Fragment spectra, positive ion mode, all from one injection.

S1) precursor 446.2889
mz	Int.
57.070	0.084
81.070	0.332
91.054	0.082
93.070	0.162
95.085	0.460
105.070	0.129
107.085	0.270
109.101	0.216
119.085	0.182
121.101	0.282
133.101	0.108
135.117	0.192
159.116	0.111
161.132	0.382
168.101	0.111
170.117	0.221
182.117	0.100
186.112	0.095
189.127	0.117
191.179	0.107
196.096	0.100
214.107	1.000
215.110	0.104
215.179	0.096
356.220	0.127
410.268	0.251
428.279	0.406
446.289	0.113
Ion C26H40NO5+, likely [M+H]+ of C26H39NO5; structure open. (p = 0.84). Eluted at 10.8 min.
Assigned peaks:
  57.070 = C4H9+
  81.070 = C6H9+
  91.054 = C7H7+
  93.070 = C7H9+
  95.085 = C7H11+
  105.070 = C8H9+
  107.085 = C8H11+
  109.101 = C8H13+
  119.085 = C9H11+
  121.101 = C9H13+
  133.101 = C10H13+
  135.117 = C10H15+
  159.116 = C12H15+
  161.132 = C12H17+
  168.101 = C9H14NO2+
  170.117 = C9H16NO2+
  182.117 = C10H16NO2+
  186.112 = C9H16NO3+
  189.127 = C13H17O+
  191.179 = C14H23+
  196.096 = C10H14NO3+
  214.107 = C10H16NO4+
  215.179 = C16H23+
  356.220 = C22H30NO3+ (C4H10O2 lost)
  410.268 = C26H36NO3+ (2 H2O lost)
  428.279 = C26H38NO4+ (H2O lost)
  446.289 = C26H40NO5+ (precursor)

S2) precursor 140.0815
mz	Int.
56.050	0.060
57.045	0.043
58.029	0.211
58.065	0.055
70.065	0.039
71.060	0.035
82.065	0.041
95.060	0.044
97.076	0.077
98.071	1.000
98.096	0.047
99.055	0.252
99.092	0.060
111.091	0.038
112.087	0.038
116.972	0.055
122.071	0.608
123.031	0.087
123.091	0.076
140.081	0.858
Ion C6H10N3O+, likely [M+H]+ of C6H9N3O; structure open. (p = 0.85). Eluted at 10.8 min.
Assigned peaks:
  56.050 = C3H6N+ (C3H4N2O lost)
  57.045 = C2H5N2+ (C4H5NO lost)
  58.029 = C2H4NO+ (C4H6N2 lost)
  58.065 = C3H8N+ (C3H2N2O lost)
  82.065 = C5H8N+ (CH2N2O lost)
  95.060 = C5H7N2+ (CH3NO lost)
  97.076 = C5H9N2+ (HNCO lost)
  98.071 = C4H8N3+ (C2H2O lost)
  99.055 = C4H7N2O+ (C2H3N lost)
  122.071 = C6H8N3+ (H2O lost)
  140.081 = C6H10N3O+ (precursor)

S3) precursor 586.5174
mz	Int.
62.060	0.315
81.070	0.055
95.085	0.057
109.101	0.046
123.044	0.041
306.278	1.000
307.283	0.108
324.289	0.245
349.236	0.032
Ion C38H68NO3+, likely [M+H]+ of C38H67NO3; structure open. Likely class: Fatty Acyls. (p = 0.91). Eluted at 10.9 min.
Assigned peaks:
  62.060 = C2H8NO+
  81.070 = C6H9+
  95.085 = C7H11+
  109.101 = C8H13+
  123.044 = C7H7O2+
  306.278 = C20H36NO+
  324.289 = C20H38NO2+
Candidates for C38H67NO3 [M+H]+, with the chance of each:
  CCCCCC=CCC=CCCCCCCCC(=O)NCCOC(=O)CCCCCCCC=CCC=CCCCCC (in silico): 0.17
  CCCCCC=CCC=CCCCCCCCC(=O)N(CCO)C(=O)CCCCCCCC=CCC=CCCCCC: 0.14
  other: 0.69

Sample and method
Species: Alternaria
Instrument: Q Exactive
Sample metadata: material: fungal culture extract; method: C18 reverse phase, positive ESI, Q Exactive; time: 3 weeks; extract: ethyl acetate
Dataset: Chemical and Genetic Fungal Diversity
Accession: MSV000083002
